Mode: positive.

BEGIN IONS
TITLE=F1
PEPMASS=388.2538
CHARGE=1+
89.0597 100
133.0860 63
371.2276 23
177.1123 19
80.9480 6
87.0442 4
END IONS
[M+NH4]+ of C16H34O9: Octaethylene glycol, OCCOCCOCCOCCOCCOCCOCCOCCO. (p = 0.91). tR 5.7 min.
Peak assignments: m/z 87.0442 C4H7O2+; m/z 89.0597 C4H9O2+ (piece *CCOCCO); m/z 133.0860 C6H13O3+ (piece *CCOCCOCCO); m/z 177.1123 C8H17O4+ (piece *CCOCCOCCOCCO); m/z 371.2276 C16H35O9+ loss of NH3
Possible structures for C16H34O9 [M+NH4]+ (probability): Octaethylene glycol, OCCOCCOCCOCCOCCOCCOCCOCCO 0.91; other 0.09

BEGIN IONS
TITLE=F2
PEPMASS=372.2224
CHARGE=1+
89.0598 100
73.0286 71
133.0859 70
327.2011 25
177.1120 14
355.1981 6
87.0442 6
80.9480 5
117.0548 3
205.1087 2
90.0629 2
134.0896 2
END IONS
Ion C15H34NO9+, likely [M+NH4]+ of C15H30O9; structure open. (p = 0.99). tR 5.8 min.
Peak assignments: m/z 73.0286 C3H5O2+; m/z 87.0442 C4H7O2+; m/z 89.0598 C4H9O2+; m/z 133.0859 C6H13O3+; m/z 177.1120 C8H17O4+ loss of C7H17NO5; m/z 327.2011 C14H31O8+ loss of CH3NO; m/z 355.1981 C15H31O9+ loss of NH3
Possible structures for C15H30O9 [M+NH4]+ (probability): O=COCCOCCOCCOCCOCCOCCOCCO (in silico) 0.22; O=C(O)CCOCCOCCOCCOCCOCCOCCO 0.05; other 0.73

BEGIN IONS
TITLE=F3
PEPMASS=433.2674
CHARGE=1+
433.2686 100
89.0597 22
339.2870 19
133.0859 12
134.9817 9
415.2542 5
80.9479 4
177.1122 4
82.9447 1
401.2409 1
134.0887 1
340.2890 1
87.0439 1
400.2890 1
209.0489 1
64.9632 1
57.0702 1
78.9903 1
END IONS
Ion C20H43NaO6P+, likely [M+Na]+ of C20H43O6P; structure open. (p = 0.98). tR 5.3 min.
Peak assignments: m/z 87.0439 C4H7O2+; m/z 89.0597 C4H9O2+; m/z 133.0859 C6H13O3+; m/z 134.9817 CH5NaO4P+; m/z 339.2870 C19H40NaO3+ loss of CH3O3P; m/z 401.2409 C19H39NaO5P+ loss of CH4O; m/z 433.2686 C20H43NaO6P+ precursor
Possible structures for C20H43O6P [M+Na]+ (probability): mlpa(O-16:0), CCCCCCCCCCCCCCCCOCC(O)COP(=O)(O)OC 0.48; 2,3-dioctoxypropyl methyl hydrogen phosphate, CCCCCCCCOCC(COP(=O)(O)OC)OCCCCCCCC 0.05; other 0.47

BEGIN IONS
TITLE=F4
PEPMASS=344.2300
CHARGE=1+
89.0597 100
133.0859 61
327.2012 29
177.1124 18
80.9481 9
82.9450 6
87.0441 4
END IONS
[M+NH4]+ of C14H30O8: heptaethylene glycol, OCCOCCOCCOCCOCCOCCOCCO. (p = 0.96). tR 5.7 min.
Peak assignments: m/z 87.0441 C4H7O2+; m/z 89.0597 C4H9O2+ (piece *CCOCCO); m/z 133.0859 C6H13O3+ (piece *CCOCCOCCO); m/z 177.1124 C8H17O4+ (piece *CCOCCOCCOCCO); m/z 327.2012 C14H31O8+ loss of NH3
Possible structures for C14H30O8 [M+NH4]+ (probability): heptaethylene glycol, OCCOCCOCCOCCOCCOCCOCCO 0.96; other 0.04

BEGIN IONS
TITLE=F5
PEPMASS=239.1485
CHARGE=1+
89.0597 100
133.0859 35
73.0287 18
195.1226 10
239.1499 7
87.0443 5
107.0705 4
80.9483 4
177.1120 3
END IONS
Composition C10H23O6+; not identified further. Class: Organooxygen compounds. (p = 1.00). tR 5.4 min.
Peak assignments: m/z 73.0287 C3H5O2+ loss of C7H18O4; m/z 87.0443 C4H7O2+ loss of C6H16O4; m/z 89.0597 C4H9O2+ loss of C6H14O4; m/z 133.0859 C6H13O3+ loss of C4H10O3; m/z 195.1226 C8H19O5+ loss of C2H4O; m/z 239.1499 C10H23O6+ precursor

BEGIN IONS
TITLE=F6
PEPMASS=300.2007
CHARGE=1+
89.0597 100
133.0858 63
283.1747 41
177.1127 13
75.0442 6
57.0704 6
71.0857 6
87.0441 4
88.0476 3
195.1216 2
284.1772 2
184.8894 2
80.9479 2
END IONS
[M+NH4]+ of C12H26O7: Hexaethylene glycol, OCCOCCOCCOCCOCCOCCO. (p = 0.93). tR 5.4 min.
Peak assignments: m/z 57.0704 C4H9+; m/z 71.0857 C5H11+; m/z 75.0442 C3H7O2+; m/z 89.0597 C4H9O2+ (piece *CCOCCO); m/z 133.0858 C6H13O3+ (piece *CCOCCOCCO); m/z 283.1747 C12H27O7+ loss of NH3
Possible structures for C12H26O7 [M+NH4]+ (probability): Hexaethylene glycol, OCCOCCOCCOCCOCCOCCO 0.93; other 0.07

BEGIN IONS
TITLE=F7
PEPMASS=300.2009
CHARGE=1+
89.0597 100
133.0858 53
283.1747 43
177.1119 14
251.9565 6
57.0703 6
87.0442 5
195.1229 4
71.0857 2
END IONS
[M+NH4]+ of C12H26O7: Hexaethylene glycol, OCCOCCOCCOCCOCCOCCO. (p = 0.94). tR 5.7 min.
Peak assignments: m/z 57.0703 C4H9+; m/z 87.0442 C4H7O2+; m/z 89.0597 C4H9O2+ (piece *CCOCCO); m/z 133.0858 C6H13O3+ (piece *CCOCCOCCO); m/z 195.1229 C8H19O5+ (piece *OCCOCCOCCOCCO); m/z 283.1747 C12H27O7+ loss of NH3
Possible structures for C12H26O7 [M+NH4]+ (probability): Hexaethylene glycol, OCCOCCOCCOCCOCCOCCO 0.94; other 0.06

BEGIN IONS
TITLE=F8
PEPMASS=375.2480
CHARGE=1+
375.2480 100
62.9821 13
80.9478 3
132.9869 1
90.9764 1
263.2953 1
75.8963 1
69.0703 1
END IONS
No confident match or formula. tR 5.6 min.

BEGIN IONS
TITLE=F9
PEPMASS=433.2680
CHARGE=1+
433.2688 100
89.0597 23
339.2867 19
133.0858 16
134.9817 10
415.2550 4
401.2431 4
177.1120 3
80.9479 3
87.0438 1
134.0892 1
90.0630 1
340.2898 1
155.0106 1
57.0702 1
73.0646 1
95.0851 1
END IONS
Ion C20H43NaO6P+, likely [M+Na]+ of C20H43O6P; structure open. (p = 0.98). tR 5.7 min.
Peak assignments: m/z 87.0438 C4H7O2+; m/z 89.0597 C4H9O2+; m/z 133.0858 C6H13O3+; m/z 134.9817 CH5NaO4P+; m/z 339.2867 C19H40NaO3+ loss of CH3O3P; m/z 401.2431 C19H39NaO5P+ loss of CH4O; m/z 433.2688 C20H43NaO6P+ precursor
Possible structures for C20H43O6P [M+Na]+ (probability): mlpa(O-16:0), CCCCCCCCCCCCCCCCOCC(O)COP(=O)(O)OC 0.48; 2,3-dioctoxypropyl methyl hydrogen phosphate, CCCCCCCCOCC(COP(=O)(O)OC)OCCCCCCCC 0.05; other 0.47

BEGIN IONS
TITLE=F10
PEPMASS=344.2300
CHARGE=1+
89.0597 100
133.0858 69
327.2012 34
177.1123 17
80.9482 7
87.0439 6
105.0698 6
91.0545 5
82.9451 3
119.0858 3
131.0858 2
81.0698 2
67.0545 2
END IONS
[M+NH4]+ of C14H30O8: heptaethylene glycol, OCCOCCOCCOCCOCCOCCOCCO. (p = 0.94). tR 5.4 min.
Peak assignments: m/z 87.0439 C4H7O2+; m/z 89.0597 C4H9O2+ (piece *CCOCCO); m/z 91.0545 C7H7+; m/z 105.0698 C8H9+; m/z 133.0858 C6H13O3+ (piece *CCOCCOCCO); m/z 177.1123 C8H17O4+ (piece *CCOCCOCCOCCO); m/z 327.2012 C14H31O8+ loss of NH3
Possible structures for C14H30O8 [M+NH4]+ (probability): heptaethylene glycol, OCCOCCOCCOCCOCCOCCOCCO 0.94; other 0.06

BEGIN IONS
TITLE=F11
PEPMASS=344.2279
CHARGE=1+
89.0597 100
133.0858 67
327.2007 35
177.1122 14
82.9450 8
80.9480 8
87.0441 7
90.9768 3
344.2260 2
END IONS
[M+NH4]+ of C14H30O8: heptaethylene glycol, OCCOCCOCCOCCOCCOCCOCCO. (p = 0.95). tR 5.6 min.
Peak assignments: m/z 87.0441 C4H7O2+; m/z 89.0597 C4H9O2+ (piece *CCOCCO); m/z 133.0858 C6H13O3+ (piece *CCOCCOCCO); m/z 177.1122 C8H17O4+ (piece *CCOCCOCCOCCO); m/z 327.2007 C14H31O8+ loss of NH3; m/z 344.2260 C14H34NO8+ precursor
Possible structures for C14H30O8 [M+NH4]+ (probability): heptaethylene glycol, OCCOCCOCCOCCOCCOCCOCCO 0.95; other 0.05

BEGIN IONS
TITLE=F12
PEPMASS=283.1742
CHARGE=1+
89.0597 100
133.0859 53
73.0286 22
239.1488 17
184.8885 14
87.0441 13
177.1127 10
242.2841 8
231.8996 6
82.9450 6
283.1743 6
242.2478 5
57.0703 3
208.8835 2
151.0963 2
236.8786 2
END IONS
Composition C12H27O7+; not identified further. Class: Organooxygen compounds. (p = 1.00). tR 5.5 min.
Peak assignments: m/z 73.0286 C3H5O2+; m/z 87.0441 C4H7O2+ loss of C8H20O5; m/z 89.0597 C4H9O2+ loss of C8H18O5; m/z 133.0859 C6H13O3+ loss of C6H14O4; m/z 177.1127 C8H17O4+ loss of C4H10O3; m/z 239.1488 C10H23O6+ loss of C2H4O; m/z 283.1743 C12H27O7+ precursor

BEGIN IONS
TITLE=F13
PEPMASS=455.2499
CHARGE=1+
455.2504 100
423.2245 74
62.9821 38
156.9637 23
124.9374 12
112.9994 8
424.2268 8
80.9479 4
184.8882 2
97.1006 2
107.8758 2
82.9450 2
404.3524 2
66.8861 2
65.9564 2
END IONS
Unknown. tR 5.7 min.

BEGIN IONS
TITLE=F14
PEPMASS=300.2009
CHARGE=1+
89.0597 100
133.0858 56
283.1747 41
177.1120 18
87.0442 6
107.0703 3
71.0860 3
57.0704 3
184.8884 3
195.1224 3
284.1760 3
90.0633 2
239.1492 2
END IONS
[M+NH4]+ of C12H26O7: Hexaethylene glycol, OCCOCCOCCOCCOCCOCCO. Class: Organooxygen compounds. (p = 0.94). tR 5.6 min.
Peak assignments: m/z 87.0442 C4H7O2+; m/z 89.0597 C4H9O2+ (piece *CCOCCO); m/z 133.0858 C6H13O3+ (piece *CCOCCOCCO); m/z 283.1747 C12H27O7+ loss of NH3
Possible structures for C12H26O7 [M+NH4]+ (probability): Hexaethylene glycol, OCCOCCOCCOCCOCCOCCO 0.94; other 0.06

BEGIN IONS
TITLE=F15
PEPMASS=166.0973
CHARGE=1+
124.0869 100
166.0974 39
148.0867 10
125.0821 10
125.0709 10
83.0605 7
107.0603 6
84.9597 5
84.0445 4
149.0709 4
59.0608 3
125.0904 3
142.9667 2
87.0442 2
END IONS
Composition C8H12N3O+; not identified further. (p = 0.99). tR 5.4 min.
Peak assignments: m/z 83.0605 C4H7N2+ loss of C4H5NO; m/z 84.0445 C4H6NO+ loss of C4H6N2; m/z 107.0603 C6H7N2+ loss of C2H5NO; m/z 124.0869 C6H10N3+ loss of C2H2O; m/z 125.0709 C6H9N2O+ loss of C2H3N; m/z 148.0867 C8H10N3+ loss of H2O; m/z 166.0974 C8H12N3O+ precursor

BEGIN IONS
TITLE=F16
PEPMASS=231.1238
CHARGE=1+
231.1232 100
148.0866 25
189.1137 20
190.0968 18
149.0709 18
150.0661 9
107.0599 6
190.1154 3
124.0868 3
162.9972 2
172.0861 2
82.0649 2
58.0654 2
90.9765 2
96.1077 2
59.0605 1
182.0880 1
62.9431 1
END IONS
Composition C12H15N4O+; not identified further. (p = 0.99). tR 5.5 min.
Peak assignments: m/z 58.0654 C3H8N+ loss of C9H7N3O; m/z 59.0605 C2H7N2+ loss of C10H8N2O; m/z 82.0649 C5H8N+ loss of C7H7N3O; m/z 107.0599 C6H7N2+ loss of C6H8N2O; m/z 124.0868 C6H10N3+ loss of C6H5NO; m/z 148.0866 C8H10N3+ loss of C4H5NO; m/z 149.0709 C8H9N2O+ loss of C4H6N2; m/z 150.0661 C7H8N3O+ loss of C5H7N; m/z 172.0861 C10H10N3+ loss of C2H5NO; m/z 189.1137 C10H13N4+ loss of C2H2O; m/z 190.0968 C10H12N3O+ loss of C2H3N; m/z 231.1232 C12H15N4O+ precursor

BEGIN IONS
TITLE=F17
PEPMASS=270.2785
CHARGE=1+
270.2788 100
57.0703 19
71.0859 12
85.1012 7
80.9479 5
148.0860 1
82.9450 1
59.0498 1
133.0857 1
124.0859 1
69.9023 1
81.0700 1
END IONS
Composition C17H36NO+; not identified further. May be an in-source fragment. (p = 1.00). tR 5.7 min.
Peak assignments: m/z 57.0703 C4H9+; m/z 59.0498 C3H7O+; m/z 71.0859 C5H11+ loss of C12H25NO; m/z 85.1012 C6H13+ loss of C11H23NO; m/z 270.2788 C17H36NO+ precursor

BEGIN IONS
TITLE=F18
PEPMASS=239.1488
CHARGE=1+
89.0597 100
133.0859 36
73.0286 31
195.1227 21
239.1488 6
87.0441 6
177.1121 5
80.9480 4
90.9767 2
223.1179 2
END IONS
Composition C10H23O6+; not identified further. (p = 1.00). tR 5.8 min.
Peak assignments: m/z 73.0286 C3H5O2+ loss of C7H18O4; m/z 87.0441 C4H7O2+ loss of C6H16O4; m/z 89.0597 C4H9O2+ loss of C6H14O4; m/z 133.0859 C6H13O3+ loss of C4H10O3; m/z 177.1121 C8H17O4+ loss of C2H6O2; m/z 195.1227 C8H19O5+ loss of C2H4O; m/z 239.1488 C10H23O6+ precursor

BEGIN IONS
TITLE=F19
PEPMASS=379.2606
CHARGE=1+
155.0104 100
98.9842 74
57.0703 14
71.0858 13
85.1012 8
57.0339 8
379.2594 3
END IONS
Ion C19H40O5P+, likely [M+H]+ of C19H39O5P; structure open. (p = 0.98). tR 5.7 min.
Peak assignments: m/z 57.0339 C3H5O+; m/z 57.0703 C4H9+; m/z 71.0858 C5H11+; m/z 85.1012 C6H13+; m/z 98.9842 H4O4P+; m/z 155.0104 C3H8O5P+; m/z 379.2594 C19H40O5P+ precursor

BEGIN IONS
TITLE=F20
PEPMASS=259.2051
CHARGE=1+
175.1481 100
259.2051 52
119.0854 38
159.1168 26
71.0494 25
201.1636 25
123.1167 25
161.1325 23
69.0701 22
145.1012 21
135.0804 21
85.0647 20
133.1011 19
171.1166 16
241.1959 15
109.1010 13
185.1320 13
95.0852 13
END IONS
Composition C18H27O+; not identified further. (p = 1.00). tR 5.3 min.
Peak assignments: m/z 69.0701 C5H9+ loss of C13H18O; m/z 71.0494 C4H7O+ loss of C14H20; m/z 85.0647 C5H9O+ loss of C13H18; m/z 95.0852 C7H11+ loss of C11H16O; m/z 109.1010 C8H13+ loss of C10H14O; m/z 119.0854 C9H11+ loss of C9H16O; m/z 123.1167 C9H15+ loss of C9H12O; m/z 133.1011 C10H13+ loss of C8H14O; m/z 135.0804 C9H11O+ loss of C9H16; m/z 145.1012 C11H13+ loss of C7H14O; m/z 159.1168 C12H15+ loss of C6H12O; m/z 161.1325 C12H17+ loss of C6H10O; m/z 171.1166 C13H15+ loss of C5H12O; m/z 175.1481 C13H19+ loss of C5H8O; m/z 185.1320 C14H17+ loss of C4H10O; m/z 201.1636 C15H21+ loss of C3H6O; m/z 241.1959 C18H25+ loss of H2O; m/z 259.2051 C18H27O+ precursor

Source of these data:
Source given for the study: environmental samples
Instrument: Q Exactive
Preparation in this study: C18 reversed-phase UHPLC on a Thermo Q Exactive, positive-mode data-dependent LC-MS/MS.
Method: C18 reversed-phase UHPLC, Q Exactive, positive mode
Data set: EMP 500 Metabolomics
